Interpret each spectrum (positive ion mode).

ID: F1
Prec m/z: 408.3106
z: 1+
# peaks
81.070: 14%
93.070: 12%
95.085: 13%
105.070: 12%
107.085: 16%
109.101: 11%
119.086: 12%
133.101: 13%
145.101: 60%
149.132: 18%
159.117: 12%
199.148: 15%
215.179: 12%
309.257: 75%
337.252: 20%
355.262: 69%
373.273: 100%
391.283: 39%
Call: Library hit: 12-Ketolithocholic acid; C24H38O4; [M+NH4]+; CC(CCC(=O)O)C1CCC2C3CCC4CC(O)CCC4(C)C3CC(=O)C12C. RT = 389 s.
Peak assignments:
  391.283 = C24H39O4+ (loss of NH3)
  373.273 = C24H37O3+ (loss of H2O + NH3)
  355.262 = C24H35O2+ (loss of 2 H2O + NH3)
  337.252 = C24H33O+ (loss of H9NO3)
  309.257 = C23H33+ (loss of CH9NO4)
  215.179 = C16H23+
  199.148 = C15H19+
  159.117 = C12H15+
  149.132 = C11H17+
  145.101 = C11H13+
  133.101 = C10H13+
  119.086 = C9H11+
  109.101 = C8H13+
  107.085 = C8H11+
  105.070 = C8H9+
  95.085 = C7H11+
  93.070 = C7H9+
  81.070 = C6H9+

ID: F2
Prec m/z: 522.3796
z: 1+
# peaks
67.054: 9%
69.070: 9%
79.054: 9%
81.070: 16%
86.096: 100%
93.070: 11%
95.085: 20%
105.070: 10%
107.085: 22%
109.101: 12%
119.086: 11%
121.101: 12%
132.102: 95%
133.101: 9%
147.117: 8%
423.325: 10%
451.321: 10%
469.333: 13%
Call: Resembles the [M+H-H2O]+ spectrum of Ile-HDCA (CCC(C)C(NC(=O)CCC(C)C1CCC2C3CC(O)C4CC(O)CCC4(C)C3CCC12C)C(=O)O, m/z 488.3734); the precursor differs by +H2O2. That gives C30H52NO6+. The scaffold is a hypothesis. RT = 389 s.
Peak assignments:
  147.117 = C11H15+
  133.101 = C10H13+
  132.102 = C6H14NO2+
  121.101 = C9H13+
  119.086 = C9H11+
  109.101 = C8H13+
  107.085 = C8H11+
  105.070 = C8H9+
  95.085 = C7H11+
  93.070 = C7H9+
  86.096 = C5H12N+
  81.070 = C6H9+
  79.054 = C6H7+
  69.070 = C5H9+
  67.054 = C5H7+

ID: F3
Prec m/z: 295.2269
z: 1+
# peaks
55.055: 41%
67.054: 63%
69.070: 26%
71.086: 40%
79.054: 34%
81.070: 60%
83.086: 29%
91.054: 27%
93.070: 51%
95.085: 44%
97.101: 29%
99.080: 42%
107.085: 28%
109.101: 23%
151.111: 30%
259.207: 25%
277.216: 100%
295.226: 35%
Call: Ion formula C18H31O3+; adduct and structure open. Estimated probability 1.00. RT = 389 s.
Peak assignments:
  295.226 = C18H31O3+ precursor
  277.216 = C18H29O2+ (loss of H2O)
  259.207 = C18H27O+ (loss of 2 H2O)
  151.111 = C10H15O+
  109.101 = C8H13+
  107.085 = C8H11+
  99.080 = C6H11O+
  97.101 = C7H13+
  95.085 = C7H11+
  93.070 = C7H9+
  91.054 = C7H7+
  83.086 = C6H11+
  81.070 = C6H9+
  79.054 = C6H7+
  71.086 = C5H11+
  69.070 = C5H9+
  67.054 = C5H7+
  55.055 = C4H7+

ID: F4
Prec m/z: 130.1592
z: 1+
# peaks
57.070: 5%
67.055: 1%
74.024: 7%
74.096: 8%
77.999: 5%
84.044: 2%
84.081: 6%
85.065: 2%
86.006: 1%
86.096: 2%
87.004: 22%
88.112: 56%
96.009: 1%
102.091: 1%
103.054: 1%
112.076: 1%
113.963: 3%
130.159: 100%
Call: Ion formula C8H20N+; adduct and structure open. Estimated probability 1.00. RT = 389 s.
Peak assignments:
  130.159 = C8H20N+ precursor
  88.112 = C5H14N+ (loss of C3H6)
  86.096 = C5H12N+ (loss of C3H8)
  74.096 = C4H12N+ (loss of C4H8)
  57.070 = C4H9+ (loss of C4H11N)

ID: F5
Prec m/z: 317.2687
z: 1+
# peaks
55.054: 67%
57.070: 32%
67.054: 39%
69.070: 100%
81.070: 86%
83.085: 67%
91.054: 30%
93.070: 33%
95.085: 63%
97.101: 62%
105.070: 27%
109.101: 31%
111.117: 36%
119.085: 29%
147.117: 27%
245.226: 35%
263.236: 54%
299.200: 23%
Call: Tentative: 9,10-Dihydroxystearic acid (C18H36O4, [M+H]+), CCCCCCCCC(O)C(O)CCCCCCCC(=O)O, or a close isomer. Chain isomers are possible. RT = 391 s.
Peak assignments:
  263.236 = C18H31O+ (loss of 3 H2O)
  109.101 = C8H13+
  97.101 = C7H13+
  95.085 = C7H11+
  83.085 = C6H11+
  81.070 = C6H9+
  69.070 = C5H9+
  67.054 = C5H7+
  57.070 = C4H9+
  55.054 = C4H7+

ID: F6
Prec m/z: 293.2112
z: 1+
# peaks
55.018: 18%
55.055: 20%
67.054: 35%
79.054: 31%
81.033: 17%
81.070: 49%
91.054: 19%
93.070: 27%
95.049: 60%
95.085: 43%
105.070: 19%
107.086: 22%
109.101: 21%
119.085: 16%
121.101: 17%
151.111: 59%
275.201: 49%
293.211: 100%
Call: Ion formula C18H29O3+; adduct and structure open. Estimated probability 1.00. RT = 390 s.
Peak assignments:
  293.211 = C18H29O3+ precursor
  275.201 = C18H27O2+ (loss of H2O)
  151.111 = C10H15O+
  121.101 = C9H13+
  119.085 = C9H11+
  109.101 = C8H13+
  107.086 = C8H11+
  105.070 = C8H9+
  95.085 = C7H11+
  95.049 = C6H7O+
  93.070 = C7H9+
  91.054 = C7H7+
  81.070 = C6H9+
  81.033 = C5H5O+
  79.054 = C6H7+
  67.054 = C5H7+
  55.055 = C4H7+
  55.018 = C3H3O+

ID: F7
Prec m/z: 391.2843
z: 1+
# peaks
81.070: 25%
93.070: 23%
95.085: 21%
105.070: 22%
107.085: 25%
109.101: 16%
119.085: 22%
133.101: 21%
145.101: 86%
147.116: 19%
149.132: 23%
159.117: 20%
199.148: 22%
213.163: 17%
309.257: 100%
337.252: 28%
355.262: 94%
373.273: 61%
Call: Ion formula C24H39O4+; adduct and structure open. Estimated probability 1.00. RT = 389 s.
Peak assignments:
  373.273 = C24H37O3+ (loss of H2O)
  355.262 = C24H35O2+ (loss of 2 H2O)
  337.252 = C24H33O+ (loss of 3 H2O)
  309.257 = C23H33+ (loss of CH6O4)
  213.163 = C16H21+
  199.148 = C15H19+
  159.117 = C12H15+
  149.132 = C11H17+
  147.116 = C11H15+
  145.101 = C11H13+
  133.101 = C10H13+
  119.085 = C9H11+
  109.101 = C8H13+
  107.085 = C8H11+
  105.070 = C8H9+
  95.085 = C7H11+
  93.070 = C7H9+
  81.070 = C6H9+

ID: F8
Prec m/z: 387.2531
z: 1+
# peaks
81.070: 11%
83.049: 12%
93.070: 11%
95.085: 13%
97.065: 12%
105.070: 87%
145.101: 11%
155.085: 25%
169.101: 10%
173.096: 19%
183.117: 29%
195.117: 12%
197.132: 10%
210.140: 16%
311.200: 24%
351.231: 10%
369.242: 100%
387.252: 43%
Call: Ion formula C24H35O4+; adduct and structure open. Class: Steroids and steroid derivatives. Estimated probability 0.99. RT = 388 s.
Peak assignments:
  387.252 = C24H35O4+ precursor
  369.242 = C24H33O3+ (loss of H2O)
  351.231 = C24H31O2+ (loss of 2 H2O)
  311.200 = C21H27O2+ (loss of C3H8O2)
  210.140 = C16H18+•
  197.132 = C15H17+
  195.117 = C15H15+
  183.117 = C14H15+
  173.096 = C12H13O+
  169.101 = C13H13+
  155.085 = C12H11+
  145.101 = C11H13+
  105.070 = C8H9+
  97.065 = C6H9O+
  95.085 = C7H11+
  93.070 = C7H9+
  83.049 = C5H7O+
  81.070 = C6H9+
Candidates, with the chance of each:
  12alpha-hydroxy-3-oxochola-4,6-dien-24-oate, CC(CCC(=O)O)C1CCC2C3C=CC4=CC(=O)CCC4(C)C3CC(O)C12C as [M+H]+: 8%
  7alpha,12alpha-dihydroxy-3-oxochol-4-en-24-oate, CC(CCC(=O)O)C1CCC2C3C(O)CC4=CC(=O)CCC4(C)C3CC(O)C12C as [M+H-H2O]+: 5%
  not listed: 87%

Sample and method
Organism or sample type: Mus musculus
Instrument: Q Exactive
Project: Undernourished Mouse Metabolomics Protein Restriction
